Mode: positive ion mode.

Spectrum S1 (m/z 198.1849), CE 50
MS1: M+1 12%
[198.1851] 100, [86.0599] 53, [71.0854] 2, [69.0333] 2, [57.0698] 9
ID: Likely formula C12H23NO ([M+H]+, ion C12H24NO+). RT = 0.8 min.
Annotated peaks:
198.1851 = C12H24NO+ precursor
86.0599 = C4H8NO+
69.0333 = C4H5O+
57.0698 = C4H9+
Candidates, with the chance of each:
0.08 N-Octyl-2-pyrrolidone, CCCCCCCCN1CCCC1=O as [M+H]+
0.06 4-(octylamino)butanoic acid, CCCCCCCCNCCCC(=O)O as [M+H-H2O]+
0.86 something else

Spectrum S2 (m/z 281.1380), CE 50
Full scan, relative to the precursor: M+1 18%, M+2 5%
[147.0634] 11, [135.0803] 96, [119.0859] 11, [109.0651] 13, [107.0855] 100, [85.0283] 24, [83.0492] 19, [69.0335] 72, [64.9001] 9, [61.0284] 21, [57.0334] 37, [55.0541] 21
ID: Ion formula C15H21O5+; adduct and structure open. RT = 0.8 min.
Annotated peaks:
135.0803 = C9H11O+
119.0859 = C9H11+
109.0651 = C7H9O+
107.0855 = C8H11+
85.0283 = C4H5O2+
83.0492 = C5H7O+
69.0335 = C4H5O+
61.0284 = C2H5O2+
57.0334 = C3H5O+
55.0541 = C4H7+
Candidates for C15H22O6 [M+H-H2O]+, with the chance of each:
0.27 Cc1ccc(C2OC(CO)C(O)C(C(O)CO)O2)cc1C
0.09 Cc1ccc(C2OCC(O)C(C(O)C(O)CO)O2)cc1C
0.07 Cc1ccc(C2OCC(O)C(C(O)C(O)CO)O2)c(C)c1
0.57 something else

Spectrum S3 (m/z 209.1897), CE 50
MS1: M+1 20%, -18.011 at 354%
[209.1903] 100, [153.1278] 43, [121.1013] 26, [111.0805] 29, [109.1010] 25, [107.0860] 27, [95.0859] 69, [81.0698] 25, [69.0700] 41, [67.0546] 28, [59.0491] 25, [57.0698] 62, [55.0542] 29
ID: Ion formula C14H25O+; adduct and structure open. RT = 0.8 min.
Annotated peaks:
209.1903 = C14H25O+ precursor
153.1278 = C10H17O+ (loss of C4H8)
121.1013 = C9H13+ (loss of C5H12O)
111.0805 = C7H11O+ (loss of C7H14)
109.1010 = C8H13+
107.0860 = C8H11+
95.0859 = C7H11+
81.0698 = C6H9+
69.0700 = C5H9+
67.0546 = C5H7+
59.0491 = C3H7O+
57.0698 = C4H9+
55.0542 = C4H7+

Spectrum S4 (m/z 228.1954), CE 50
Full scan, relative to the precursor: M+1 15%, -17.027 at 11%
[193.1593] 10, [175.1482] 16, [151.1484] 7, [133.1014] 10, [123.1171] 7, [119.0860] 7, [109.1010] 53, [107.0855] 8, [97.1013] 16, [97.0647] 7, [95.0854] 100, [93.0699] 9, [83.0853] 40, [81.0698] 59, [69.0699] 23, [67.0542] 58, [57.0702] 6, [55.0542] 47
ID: Ion formula C13H26NO2+; adduct and structure open. RT = 0.8 min.
Annotated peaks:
193.1593 = C13H21O+ (loss of H2O + NH3)
175.1482 = C13H19+ (loss of 2 H2O + NH3)
151.1484 = C11H19+ (loss of C2H7NO2)
133.1014 = C10H13+ (loss of C3H13NO2)
123.1171 = C9H15+
119.0860 = C9H11+
109.1010 = C8H13+
107.0855 = C8H11+
97.1013 = C7H13+
97.0647 = C6H9O+
95.0854 = C7H11+
93.0699 = C7H9+
83.0853 = C6H11+
81.0698 = C6H9+
69.0699 = C5H9+
67.0542 = C5H7+
57.0702 = C4H9+
55.0542 = C4H7+

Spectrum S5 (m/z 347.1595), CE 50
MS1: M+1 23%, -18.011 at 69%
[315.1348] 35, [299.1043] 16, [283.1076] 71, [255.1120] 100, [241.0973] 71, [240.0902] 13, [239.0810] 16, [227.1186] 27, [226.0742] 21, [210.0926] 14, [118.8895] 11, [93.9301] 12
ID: Likely formula C18H22N2O5 ([M+H]+, ion C18H23N2O5+). RT = 0.8 min.
Annotated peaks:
283.1076 = C16H15N2O3+ (loss of C2H8O2)
255.1120 = C15H15N2O2+ (loss of C3H8O3)
241.0973 = C14H13N2O2+
227.1186 = C14H15N2O+
226.0742 = C13H10N2O2+•

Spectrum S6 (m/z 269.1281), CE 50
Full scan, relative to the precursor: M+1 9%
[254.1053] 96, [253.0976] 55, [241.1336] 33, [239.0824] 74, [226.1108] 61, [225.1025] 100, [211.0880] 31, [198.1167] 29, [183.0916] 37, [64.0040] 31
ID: Likely formula C16H16N2O2 ([M+H]+, ion C16H17N2O2+). RT = 0.8 min.
Annotated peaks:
254.1053 = C15H14N2O2+•
253.0976 = C15H13N2O2+ (loss of CH4)
241.1336 = C15H17N2O+ (loss of CO)
226.1108 = C14H14N2O+•
225.1025 = C14H13N2O+ (loss of C2H4O)
183.0916 = C12H11N2+ (loss of C4H6O2)
Candidates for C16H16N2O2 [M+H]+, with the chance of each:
0.24 C=C1C=C(C)c2cc3c(C)cc(O)nc3c(O)c2N1C
0.09 CC1=C(C)CC2=C(C1)C(=O)c1nc(C)c(C)nc1C2=O
0.03 CC1(C)C(=O)Nc2cc3c4c([nH]c3cc21)C(=O)CCC4 (in silico)
0.64 something else

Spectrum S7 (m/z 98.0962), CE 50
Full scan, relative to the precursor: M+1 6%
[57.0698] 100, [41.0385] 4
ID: Ion formula C6H12N+; adduct and structure open. RT = 0.8 min.
Annotated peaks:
57.0698 = C4H9+ (loss of C2H3N)
41.0385 = C3H5+ (loss of C3H7N)

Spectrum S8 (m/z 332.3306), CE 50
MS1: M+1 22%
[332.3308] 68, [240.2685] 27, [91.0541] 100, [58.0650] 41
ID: Ion formula C23H42N+; adduct and structure open. Likely class: Benzene and substituted derivatives. RT = 0.8 min.
Annotated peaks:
332.3308 = C23H42N+ precursor
240.2685 = C16H34N+ (loss of C7H8)
91.0541 = C7H7+
58.0650 = C3H8N+

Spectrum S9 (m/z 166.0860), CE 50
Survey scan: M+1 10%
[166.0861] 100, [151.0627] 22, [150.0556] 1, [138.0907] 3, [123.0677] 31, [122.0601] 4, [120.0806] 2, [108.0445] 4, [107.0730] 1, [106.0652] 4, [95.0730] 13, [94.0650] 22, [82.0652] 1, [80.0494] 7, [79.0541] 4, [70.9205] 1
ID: Ion formula C9H12NO2+; adduct and structure open. RT = 0.8 min.
Annotated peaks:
166.0861 = C9H12NO2+ precursor
151.0627 = C8H9NO2+•
150.0556 = C8H8NO2+ (loss of CH4)
138.0907 = C8H12NO+ (loss of CO)
123.0677 = C7H9NO+•
122.0601 = C7H8NO+ (loss of C2H4O)
120.0806 = C8H10N+ (loss of CH2O2)
108.0445 = C6H6NO+ (loss of C3H6O)
106.0652 = C7H8N+ (loss of C2H4O2)
94.0650 = C6H8N+ (loss of C3H4O2)
82.0652 = C5H8N+ (loss of C4H4O2)
80.0494 = C5H6N+ (loss of C4H6O2)
79.0541 = C6H7+ (loss of C3H5NO2)

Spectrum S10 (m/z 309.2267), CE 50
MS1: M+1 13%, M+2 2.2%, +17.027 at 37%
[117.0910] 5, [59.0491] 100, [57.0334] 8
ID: Likely formula C15H32O6 ([M+H]+, ion C15H33O6+). Likely class: Organooxygen compounds. RT = 0.8 min.
Annotated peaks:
117.0910 = C6H13O2+
59.0491 = C3H7O+
57.0334 = C3H5O+
Candidates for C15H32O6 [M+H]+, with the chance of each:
0.28 PPG (5), CC(O)COC(C)COC(C)COC(C)COC(C)CO
0.08 CC(O)COCC(C)OC(C)COCC(C)OC(C)CO
0.04 CC(O)COC(C)COCC(C)OCC(C)OCC(C)O
0.03 OCCCOCCCOCCCOCCCOCCCO
0.57 something else

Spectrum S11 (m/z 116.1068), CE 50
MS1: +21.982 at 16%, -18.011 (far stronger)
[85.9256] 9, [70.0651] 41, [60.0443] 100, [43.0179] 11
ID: Ion formula C6H14NO+; adduct and structure open. RT = 0.8 min.
Annotated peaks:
70.0651 = C4H8N+ (loss of C2H6O)
60.0443 = C2H6NO+ (loss of C4H8)
43.0179 = C2H3O+ (loss of C4H11N)

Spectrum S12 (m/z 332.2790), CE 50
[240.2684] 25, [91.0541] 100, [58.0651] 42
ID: Ion formula C18H38NO4+; adduct and structure open. Likely class: Fatty Acyls. RT = 0.9 min.
Annotated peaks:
240.2684 = C16H34N+ (loss of C2H4O4)
91.0541 = C7H7+

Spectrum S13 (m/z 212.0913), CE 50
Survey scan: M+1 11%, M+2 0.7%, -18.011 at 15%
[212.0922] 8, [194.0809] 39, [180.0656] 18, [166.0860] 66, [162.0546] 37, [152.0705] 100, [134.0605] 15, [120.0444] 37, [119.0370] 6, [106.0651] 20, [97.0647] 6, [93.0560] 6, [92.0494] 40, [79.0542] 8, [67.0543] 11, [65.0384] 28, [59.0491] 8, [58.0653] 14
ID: Ion formula C10H14NO4+; adduct and structure open. RT = 0.9 min.
Annotated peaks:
212.0922 = C10H14NO4+ precursor
194.0809 = C10H12NO3+ (loss of H2O)
180.0656 = C9H10NO3+ (loss of CH4O)
166.0860 = C9H12NO2+ (loss of CH2O2)
162.0546 = C9H8NO2+ (loss of CH6O2)
152.0705 = C8H10NO2+ (loss of C2H4O2)
134.0605 = C8H8NO+ (loss of C2H6O3)
120.0444 = C7H6NO+ (loss of C3H8O3)
106.0651 = C7H8N+
97.0647 = C6H9O+
92.0494 = C6H6N+
79.0542 = C6H7+
67.0543 = C5H7+
65.0384 = C5H5+
59.0491 = C3H7O+
58.0653 = C3H8N+

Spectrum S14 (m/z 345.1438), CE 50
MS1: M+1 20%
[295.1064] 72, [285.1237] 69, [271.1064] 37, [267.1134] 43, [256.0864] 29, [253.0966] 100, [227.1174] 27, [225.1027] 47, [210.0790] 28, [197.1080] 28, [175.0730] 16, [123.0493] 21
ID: Likely formula C18H20N2O5 ([M+H]+, ion C18H21N2O5+). RT = 0.9 min.
Annotated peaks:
285.1237 = C16H17N2O3+ (loss of C2H4O2)
267.1134 = C16H15N2O2+ (loss of C2H6O3)
253.0966 = C15H13N2O2+ (loss of C3H8O3)
227.1174 = C14H15N2O+
225.1027 = C14H13N2O+
210.0790 = C13H10N2O+•
197.1080 = C13H13N2+

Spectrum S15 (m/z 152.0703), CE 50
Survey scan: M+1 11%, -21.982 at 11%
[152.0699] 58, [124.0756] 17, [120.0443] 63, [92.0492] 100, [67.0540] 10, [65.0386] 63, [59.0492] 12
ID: Ion formula C8H10NO2+; adduct and structure open. RT = 0.9 min.
Annotated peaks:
152.0699 = C8H10NO2+ precursor
124.0756 = C7H10NO+ (loss of CO)
120.0443 = C7H6NO+ (loss of CH4O)
92.0492 = C6H6N+ (loss of C2H4O2)
67.0540 = C5H7+ (loss of C3H3NO2)
65.0386 = C5H5+ (loss of C3H5NO2)
59.0492 = C3H7O+ (loss of C5H3NO)

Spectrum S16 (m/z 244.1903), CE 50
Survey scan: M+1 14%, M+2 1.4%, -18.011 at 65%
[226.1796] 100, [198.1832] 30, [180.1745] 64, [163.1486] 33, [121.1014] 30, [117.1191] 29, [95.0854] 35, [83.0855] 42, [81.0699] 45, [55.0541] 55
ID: Likely formula C13H25NO3 ([M+H]+, ion C13H26NO3+). Likely class: Fatty Acyls. RT = 0.9 min.
Annotated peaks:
226.1796 = C13H24NO2+ (loss of H2O)
180.1745 = C12H22N+ (loss of CH2O2 + H2O)
163.1486 = C12H19+ (loss of CH7NO3)
121.1014 = C9H13+
95.0854 = C7H11+
83.0855 = C6H11+
81.0699 = C6H9+
55.0541 = C4H7+

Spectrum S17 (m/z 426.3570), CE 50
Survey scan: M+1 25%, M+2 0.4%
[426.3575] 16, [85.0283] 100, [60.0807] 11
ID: Ion formula C25H48NO4+; adduct and structure open. Likely class: Fatty Acyls. RT = 0.9 min.
Annotated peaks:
426.3575 = C25H48NO4+ precursor
85.0283 = C4H5O2+
60.0807 = C3H10N+

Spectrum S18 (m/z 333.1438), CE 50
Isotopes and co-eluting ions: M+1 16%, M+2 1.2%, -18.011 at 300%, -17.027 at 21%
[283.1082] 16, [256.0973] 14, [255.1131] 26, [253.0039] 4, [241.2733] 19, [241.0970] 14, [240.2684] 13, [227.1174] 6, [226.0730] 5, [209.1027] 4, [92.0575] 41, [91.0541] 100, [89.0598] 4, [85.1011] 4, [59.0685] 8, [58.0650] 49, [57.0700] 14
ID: Ion formula C17H21N2O5+; adduct and structure open. Another ion of the same compound would help confirm this. RT = 0.9 min.
Annotated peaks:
283.1082 = C16H15N2O3+ (loss of CH6O2)
256.0973 = C15H14NO3+ (loss of C2H7NO2)
255.1131 = C15H15N2O2+ (loss of C2H6O3)
241.0970 = C14H13N2O2+ (loss of C3H8O3)
227.1174 = C14H15N2O+
91.0541 = C7H7+
58.0650 = C3H8N+
57.0700 = C4H9+

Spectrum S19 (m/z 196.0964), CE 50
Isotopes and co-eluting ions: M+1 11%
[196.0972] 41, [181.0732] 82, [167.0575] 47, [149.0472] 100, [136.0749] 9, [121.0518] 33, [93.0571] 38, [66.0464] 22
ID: Likely formula C10H13NO3 ([M+H]+, ion C10H14NO3+). Likely class: Benzene and substituted derivatives. RT = 0.9 min.
Annotated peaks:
196.0972 = C10H14NO3+ precursor
181.0732 = C9H11NO3+•
167.0575 = C8H9NO3+•
149.0472 = C8H7NO2+•
136.0749 = C8H10NO+ (loss of C2H4O2)
121.0518 = C7H7NO+•
93.0571 = C6H7N+•
Candidates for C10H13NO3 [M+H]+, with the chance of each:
0.22 Damascenine, CNc1c(OC)cccc1C(=O)OC
0.78 something else

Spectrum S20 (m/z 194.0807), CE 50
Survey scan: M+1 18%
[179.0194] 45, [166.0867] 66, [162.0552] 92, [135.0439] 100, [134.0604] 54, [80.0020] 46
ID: Ion formula C10H12NO3+; adduct and structure open. RT = 0.9 min.
Annotated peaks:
166.0867 = C9H12NO2+ (loss of CO)
162.0552 = C9H8NO2+ (loss of CH4O)
135.0439 = C8H7O2+ (loss of C2H5NO)
134.0604 = C8H8NO+ (loss of C2H4O2)

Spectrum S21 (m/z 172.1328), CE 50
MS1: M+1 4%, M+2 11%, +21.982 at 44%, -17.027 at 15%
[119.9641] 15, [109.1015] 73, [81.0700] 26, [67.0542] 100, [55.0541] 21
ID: Ion formula C9H18NO2+; adduct and structure open. RT = 0.9 min.
Annotated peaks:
109.1015 = C8H13+ (loss of CH5NO2)
81.0700 = C6H9+ (loss of C3H9NO2)
67.0542 = C5H7+
55.0541 = C4H7+

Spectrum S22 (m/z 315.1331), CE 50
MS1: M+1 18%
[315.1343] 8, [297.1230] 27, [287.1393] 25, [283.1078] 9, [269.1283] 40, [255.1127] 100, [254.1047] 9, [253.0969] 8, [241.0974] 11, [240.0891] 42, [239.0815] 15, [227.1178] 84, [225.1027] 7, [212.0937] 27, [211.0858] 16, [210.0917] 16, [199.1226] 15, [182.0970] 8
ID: Ion formula C17H19N2O4+; adduct and structure open. RT = 0.9 min.
Annotated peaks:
315.1343 = C17H19N2O4+ precursor
297.1230 = C17H17N2O3+ (loss of H2O)
287.1393 = C16H19N2O3+ (loss of CO)
283.1078 = C16H15N2O3+ (loss of CH4O)
269.1283 = C16H17N2O2+ (loss of CH2O2)
255.1127 = C15H15N2O2+ (loss of C2H4O2)
253.0969 = C15H13N2O2+ (loss of C2H6O2)
241.0974 = C14H13N2O2+ (loss of C3H6O2)
240.0891 = C14H12N2O2+•
239.0815 = C14H11N2O2+ (loss of C3H8O2)
227.1178 = C14H15N2O+ (loss of C3H4O3)
225.1027 = C14H13N2O+ (loss of C3H6O3)
212.0937 = C13H12N2O+•
211.0858 = C13H11N2O+
210.0917 = C14H12NO+
199.1226 = C13H15N2+
182.0970 = C13H12N+

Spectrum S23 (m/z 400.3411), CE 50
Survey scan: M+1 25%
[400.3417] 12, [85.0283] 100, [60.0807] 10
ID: Ion formula C23H46NO4+; adduct and structure open. Likely class: Fatty Acyls. RT = 0.9 min.
Annotated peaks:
400.3417 = C23H46NO4+ precursor
85.0283 = C4H5O2+
60.0807 = C3H10N+

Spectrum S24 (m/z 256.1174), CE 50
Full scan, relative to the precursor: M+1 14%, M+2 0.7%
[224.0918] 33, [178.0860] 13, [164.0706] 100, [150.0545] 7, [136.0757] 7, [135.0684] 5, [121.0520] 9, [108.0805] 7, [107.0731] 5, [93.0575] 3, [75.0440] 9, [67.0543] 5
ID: Likely formula C12H17NO5 ([M+H]+, ion C12H18NO5+). RT = 0.9 min.
Annotated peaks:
224.0918 = C11H14NO4+ (loss of CH4O)
178.0860 = C10H12NO2+ (loss of C2H6O3)
164.0706 = C9H10NO2+ (loss of C3H8O3)
150.0545 = C8H8NO2+
136.0757 = C8H10NO+
108.0805 = C7H10N+
75.0440 = C3H7O2+
67.0543 = C5H7+

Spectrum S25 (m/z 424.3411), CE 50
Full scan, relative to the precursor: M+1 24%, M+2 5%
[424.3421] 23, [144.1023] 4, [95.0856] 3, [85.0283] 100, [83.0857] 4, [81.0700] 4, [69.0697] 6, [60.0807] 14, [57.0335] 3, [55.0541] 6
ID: Ion formula C25H46NO4+; adduct and structure open. Likely class: Fatty Acyls. RT = 0.9 min.
Annotated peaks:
424.3421 = C25H46NO4+ precursor
85.0283 = C4H5O2+
69.0697 = C5H9+
60.0807 = C3H10N+
55.0541 = C4H7+

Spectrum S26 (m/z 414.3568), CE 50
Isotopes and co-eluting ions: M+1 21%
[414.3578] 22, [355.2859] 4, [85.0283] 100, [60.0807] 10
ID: Lipid: CAR 17:0 (C24H47NO4, [M+H]+). The spectrum gives chain length, not branching or attachment site. RT = 0.9 min.
Annotated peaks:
414.3578 = C24H48NO4+ precursor
85.0283 = C4H5O2+
60.0807 = C3H10N+

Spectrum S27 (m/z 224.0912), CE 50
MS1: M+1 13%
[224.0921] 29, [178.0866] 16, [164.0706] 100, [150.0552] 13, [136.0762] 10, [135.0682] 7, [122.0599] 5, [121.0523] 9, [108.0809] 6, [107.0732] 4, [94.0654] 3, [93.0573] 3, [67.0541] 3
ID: Ion formula C11H14NO4+; adduct and structure open. RT = 0.9 min.
Annotated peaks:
224.0921 = C11H14NO4+ precursor
178.0866 = C10H12NO2+ (loss of CH2O2)
164.0706 = C9H10NO2+ (loss of C2H4O2)
150.0552 = C8H8NO2+ (loss of C3H6O2)
136.0762 = C8H10NO+ (loss of C3H4O3)
122.0599 = C7H8NO+
108.0809 = C7H10N+

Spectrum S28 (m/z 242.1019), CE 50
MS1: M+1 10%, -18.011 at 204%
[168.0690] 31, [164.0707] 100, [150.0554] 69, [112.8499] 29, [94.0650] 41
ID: Ion formula C11H16NO5+; adduct and structure open. RT = 0.9 min.
Annotated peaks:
164.0707 = C9H10NO2+ (loss of C2H6O3)
150.0554 = C8H8NO2+ (loss of C3H8O3)
94.0650 = C6H8N+
Candidates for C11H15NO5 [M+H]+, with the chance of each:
0.05 COC(=O)Cc1c(C(=O)OC)ccn1CCO
0.05 CC(=O)OC1CC(=O)C=C(C(C)=O)NC1CO (in silico)
0.04 COC(=O)CC(CC(=O)O)c1c(C)noc1C
0.86 something else

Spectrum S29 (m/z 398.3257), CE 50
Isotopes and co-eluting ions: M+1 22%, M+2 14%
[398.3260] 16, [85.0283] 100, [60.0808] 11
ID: Ion formula C23H44NO4+; adduct and structure open. Likely class: Fatty Acyls. RT = 0.9 min.
Annotated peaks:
398.3260 = C23H44NO4+ precursor
85.0283 = C4H5O2+
60.0808 = C3H10N+

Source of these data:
MS platform: Thermo Orbitrap Exploris 240
Sample metadata: run type: pooled QC; chromatography: HILIC; Atlantis Premier BEH Z-HILIC (100 x 2.1mm, 1.7um); material: Red blood cells
Dataset: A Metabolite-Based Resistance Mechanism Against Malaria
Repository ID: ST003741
